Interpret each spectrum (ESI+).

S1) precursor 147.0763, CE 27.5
84.045:100 = C4H6NO+ (loss of CH5NO2) / 130.050:27 = C5H8NO3+ (loss of NH3) /
102.055:4 = C4H8NO2+ (loss of CH3NO) / 56.050:3 = C3H6N+ (loss of C2H5NO3)
Result: Neutral formula C5H10N2O3 ([M+H]+); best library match Glutamine, SMILES C(=O)(O)C(N)CCC(=N)O.

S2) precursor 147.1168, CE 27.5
105.070:100 = C8H9+ (loss of C3H6) / 119.086:91 = C9H11+ (loss of C2H4) /
147.117:44 = precursor / 91.055:38 = C7H7+ (loss of C4H8) /
84.045:30 / 55.055:16 = C4H7+ (loss of C7H8) /
117.070:10 = C9H9+ (loss of C2H6) / 130.050:9 /
79.055:8 = C6H7+ (loss of C5H8) / 145.101:7
Result: Composition C11H15+; not identified further.

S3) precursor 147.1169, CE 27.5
119.086:100 = C9H11+ (loss of C2H4) / 105.070:73 = C8H9+ (loss of C3H6) /
147.117:44 = precursor / 91.055:26 = C7H7+ (loss of C4H8) /
55.055:8 = C4H7+ (loss of C7H8) / 117.070:7 = C9H9+ (loss of C2H6) /
145.101:6 / 79.055:5 = C6H7+ (loss of C5H8) /
123.965:4 / 119.049:3
Result: Composition C11H15+; not identified further.

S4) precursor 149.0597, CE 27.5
121.065:100 = C8H9O+ (loss of CO) / 91.055:50 = C7H7+ (loss of C2H2O2) /
149.060:40 = precursor / 95.050:39 = C6H7O+ (loss of C3H2O) /
93.070:28 = C7H9+ (loss of C2O2) / 131.049:15 = C9H7O+ (loss of H2O) /
105.045:15 / 77.039:14 = C6H5+ (loss of C3H4O2) /
103.055:11 = C8H7+ (loss of CH2O2) / 53.039:9 = C4H5+ (loss of C5H4O2)
Result: Composition C9H9O2+; not identified further.

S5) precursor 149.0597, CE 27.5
91.055:100 = C7H7+ (loss of C2H2O2) / 93.070:99 = C7H9+ (loss of C2O2) /
121.065:74 = C8H9O+ (loss of CO) / 95.050:52 = C6H7O+ (loss of C3H2O) /
149.060:51 = precursor / 81.034:49 = C5H5O+ (loss of C4H4O) /
105.045:24 / 77.039:20 = C6H5+ (loss of C3H4O2) /
79.055:17 = C6H7+ (loss of C3H2O2) / 107.049:16 = C7H7O+ (loss of C2H2O)
Result: Composition C9H9O2+; not identified further.

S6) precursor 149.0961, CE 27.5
149.096:100 = precursor / 65.039:50 = C5H5+ (loss of C5H8O) /
121.029:49 / 93.070:40 = C7H9+ (loss of C3H4O) /
91.055:37 = C7H7+ (loss of C3H6O) / 105.070:23 = C8H9+ (loss of C2H4O) /
79.055:23 = C6H7+ (loss of C4H6O) / 131.086:19 = C10H11+ (loss of H2O) /
121.040:19 / 121.101:19 = C9H13+ (loss of CO)
Result: Composition C10H13O+; not identified further.

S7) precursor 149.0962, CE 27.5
89.039:100 = C7H5+ (loss of C3H8O) / 121.029:78 /
65.039:67 = C5H5+ (loss of C5H8O) / 91.055:54 = C7H7+ (loss of C3H6O) /
93.070:48 = C7H9+ (loss of C3H4O) / 149.096:36 = precursor /
117.034:35 / 79.055:35 = C6H7+ (loss of C4H6O) /
131.086:32 = C10H11+ (loss of H2O) / 121.040:28
Result: Composition C10H13O+; not identified further.

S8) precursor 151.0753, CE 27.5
123.081:100 = C8H11O+ (loss of CO) / 151.075:22 = precursor /
108.057:12 = C7H8O+• / 81.071:9 = C6H9+ (loss of C3H2O2) /
67.055:7 = C5H7+ (loss of C4H4O2) / 95.086:7 = C7H11+ (loss of C2O2) /
105.070:7 = C8H9+ (loss of CH2O2) / 93.070:6 = C7H9+ (loss of C2H2O2) /
107.050:4 = C7H7O+ (loss of C2H4O) / 79.055:4
Result: Composition C9H11O2+; not identified further.
Candidates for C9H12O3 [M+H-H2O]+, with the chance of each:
- 12% 4-(cyclopenten-1-yl)-4-oxobutanoic acid, O=C(O)CCC(=O)C1=CCCC1
- 8% 3-(4-oxocyclohex-2-en-1-yl)propanoic acid, O=C(O)CCC1C=CC(=O)CC1
- 80% other

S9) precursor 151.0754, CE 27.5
123.081:100 = C8H11O+ (loss of CO) / 151.075:21 = precursor /
95.086:14 = C7H11+ (loss of C2O2) / 108.057:12 = C7H8O+• /
67.055:9 = C5H7+ (loss of C4H4O2) / 105.070:9 = C8H9+ (loss of CH2O2) /
107.049:5 = C7H7O+ (loss of C2H4O) / 79.055:5 = C6H7+ (loss of C3H4O2) /
122.073:4 / 81.071:4
Result: Composition C9H11O2+; not identified further.
Candidates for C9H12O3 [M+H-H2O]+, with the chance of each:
- 12% 4-(cyclopenten-1-yl)-4-oxobutanoic acid, O=C(O)CCC(=O)C1=CCCC1
- 8% 3-(4-oxocyclohex-2-en-1-yl)propanoic acid, O=C(O)CCC1C=CC(=O)CC1
- 80% other

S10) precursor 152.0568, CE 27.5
152.057:100 = precursor / 135.030:21 = C5H3N4O+ (loss of NH3) /
110.035:14 = C4H4N3O+ (loss of CH2N2) / 124.076:8 /
128.045:6 / 96.081:3 /
109.051:2 = C4H5N4+ (loss of HNCO) / 69.034:2 /
96.045:2 / 124.084:2
Result: Composition C5H6N5O+; not identified further.

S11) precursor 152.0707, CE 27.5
152.071:100 = precursor / 110.060:8 = C6H8NO+ (loss of C2H2O) /
92.050:5 = C6H6N+ (loss of C2H4O2) / 122.060:2 = C7H8NO+ (loss of CH2O) /
93.058:2 = C6H7N+• / 108.081:1 = C7H10N+ (loss of CO2) /
119.019:1 / 134.060:1 = C8H8NO+ (loss of H2O) /
135.030:1 / 138.055:1 = C7H8NO2+ (loss of CH2)
Result: Composition C8H10NO2+; not identified further.

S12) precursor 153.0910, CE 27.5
125.060:100 = C7H9O2+ (loss of C2H4) / 107.086:60 = C8H11+ (loss of CH2O2) /
79.055:52 = C6H7+ (loss of C3H6O2) / 81.071:46 = C6H9+ (loss of C3H4O2) /
153.091:33 = precursor / 97.065:20 = C6H9O+ (loss of C3H4O) /
135.080:20 = C9H11O+ (loss of H2O) / 67.055:13 = C5H7+ (loss of C4H6O2) /
91.055:10 = C7H7+ (loss of C2H6O2) / 125.096:10 = C8H13O+ (loss of CO)
Result: Composition C9H13O2+; not identified further.

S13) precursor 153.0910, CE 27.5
85.065:100 = C5H9O+ (loss of C4H4O) / 69.034:36 = C4H5O+ (loss of C5H8O) /
79.055:34 = C6H7+ (loss of C3H6O2) / 67.055:26 = C5H7+ (loss of C4H6O2) /
97.029:24 = C5H5O2+ (loss of C4H8) / 55.019:24 = C3H3O+ (loss of C6H10O) /
107.086:21 = C8H11+ (loss of CH2O2) / 135.080:21 = C9H11O+ (loss of H2O) /
153.091:20 = precursor / 107.049:17 = C7H7O+ (loss of C2H6O)
Result: Composition C9H13O2+; not identified further.

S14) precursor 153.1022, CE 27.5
153.102:100 = precursor / 138.079:40 = C7H10N2O+• /
83.061:30 = C4H7N2+ (loss of C4H6O) / 123.055:14 = C6H7N2O+ (loss of C2H6) /
71.953:9 / 125.107:4 = C7H13N2+ (loss of CO) /
94.066:4 = C6H8N+ (loss of C2H5NO) / 97.077:3 = C5H9N2+ (loss of C3H4O) /
110.084:2 / 69.977:2
Result: Ion C8H13N2O+, likely [M+H]+ of C8H12N2O; structure open.
Candidates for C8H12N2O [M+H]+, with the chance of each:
- 34% 2-isopropyl-3-methoxypyrazine, COc1nccnc1C(C)C
- 16% 2-isopropyl-6-methoxypyrazine, COc1cncc(C(C)C)n1
- 7% 2-Isopropyl-5-methoxypyrazine, COc1cnc(C(C)C)cn1
- 43% other

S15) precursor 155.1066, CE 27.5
67.055:100 = C5H7+ (loss of C4H8O2) / 109.101:80 = C8H13+ (loss of CH2O2) /
81.071:17 = C6H9+ (loss of C3H6O2) / 81.034:17 = C5H5O+ (loss of C4H10O) /
95.050:15 = C6H7O+ (loss of C3H8O) / 95.086:14 = C7H11+ (loss of C2H4O2) /
69.071:11 = C5H9+ (loss of C4H6O2) / 55.055:10 = C4H7+ /
137.096:8 = C9H13O+ (loss of H2O) / 71.050:6 = C4H7O+ (loss of C5H8O)
Result: Ion C9H15O2+, likely [M+H]+ of C9H14O2; structure open.

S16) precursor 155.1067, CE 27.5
67.055:100 = C5H7+ (loss of C4H8O2) / 109.101:71 = C8H13+ (loss of CH2O2) /
81.071:18 = C6H9+ (loss of C3H6O2) / 95.086:18 = C7H11+ (loss of C2H4O2) /
81.034:14 = C5H5O+ (loss of C4H10O) / 95.050:14 = C6H7O+ (loss of C3H8O) /
111.081:10 = C7H11O+ (loss of C2H4O) / 55.055:10 = C4H7+ /
137.096:10 = C9H13O+ (loss of H2O) / 71.050:9 = C4H7O+ (loss of C5H8O)
Result: Ion C9H15O2+, likely [M+H]+ of C9H14O2; structure open.

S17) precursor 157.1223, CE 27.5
57.034:100 = C3H5O+ / 81.071:40 = C6H9+ (loss of C3H8O2) /
121.101:34 = C9H13+ (loss of 2 H2O) / 93.070:27 = C7H9+ (loss of C2H8O2) /
109.101:25 = C8H13+ (loss of CH4O2) / 127.112:23 = C8H15O+ (loss of CH2O) /
98.976:19 / 139.112:15 = C9H15O+ (loss of H2O) /
59.050:11 = C3H7O+ (loss of C6H10O) / 79.055:10 = C6H7+ (loss of C3H10O2)
Result: Ion C9H17O2+, likely [M+H]+ of C9H16O2; structure open.

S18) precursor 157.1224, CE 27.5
69.071:100 = C5H9+ (loss of C4H8O2) / 83.050:75 = C5H7O+ (loss of C4H10O) /
55.055:75 = C4H7+ / 93.070:39 = C7H9+ (loss of C2H8O2) /
98.976:38 / 116.986:35 /
79.055:32 = C6H7+ (loss of C3H10O2) / 95.086:29 = C7H11+ (loss of C2H6O2) /
139.112:27 = C9H15O+ (loss of H2O) / 97.102:26 = C7H13+ (loss of C2H4O2)
Result: Ion C9H17O2+, likely [M+H]+ of C9H16O2; structure open. Likely class: Lactones.
Candidates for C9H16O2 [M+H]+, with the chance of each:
- 7% Hept-trans-2-en-1-yl acetate, CCCCC=CCOC(C)=O
- 6% hex-2-en-1-yl propanoate, CCCC=CCOC(=O)CC
- 4% Delta-nonalactone, CCCCC1CCCC(=O)O1
- 3% Allyl hexanoate, C=CCOC(=O)CCCCC
- 80% other

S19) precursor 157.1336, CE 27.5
84.045:100 = C4H6NO+ (loss of C4H11N) / 74.097:43 = C4H12N+ (loss of C4H5NO) /
57.071:16 = C4H9+ / 56.050:12 = C3H6N+ /
98.976:11 / 116.986:9 /
134.996:7 / 116.972:4
Result: Ion C8H17N2O+, likely [M+H]+ of C8H16N2O; structure open.

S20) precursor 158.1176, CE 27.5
85.029:100 = C4H5O2+ (loss of C4H11N) / 74.097:96 = C4H12N+ (loss of C4H4O2) /
158.118:53 = precursor / 57.071:28 = C4H9+ /
84.045:12 = C4H6NO+ (loss of C4H10O) / 57.034:11 = C3H5O+ /
98.976:7 / 116.986:4 /
102.055:4
Result: Ion C8H16NO2+, likely [M+H]+ of C8H15NO2; structure open.
Candidates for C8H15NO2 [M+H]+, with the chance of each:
- 13% CC(C)CNC(=O)C=CCO (in silico)
- 87% other

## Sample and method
Organism listed for the study: Leonurus japonicus
MS platform: Q Exactive
Dataset: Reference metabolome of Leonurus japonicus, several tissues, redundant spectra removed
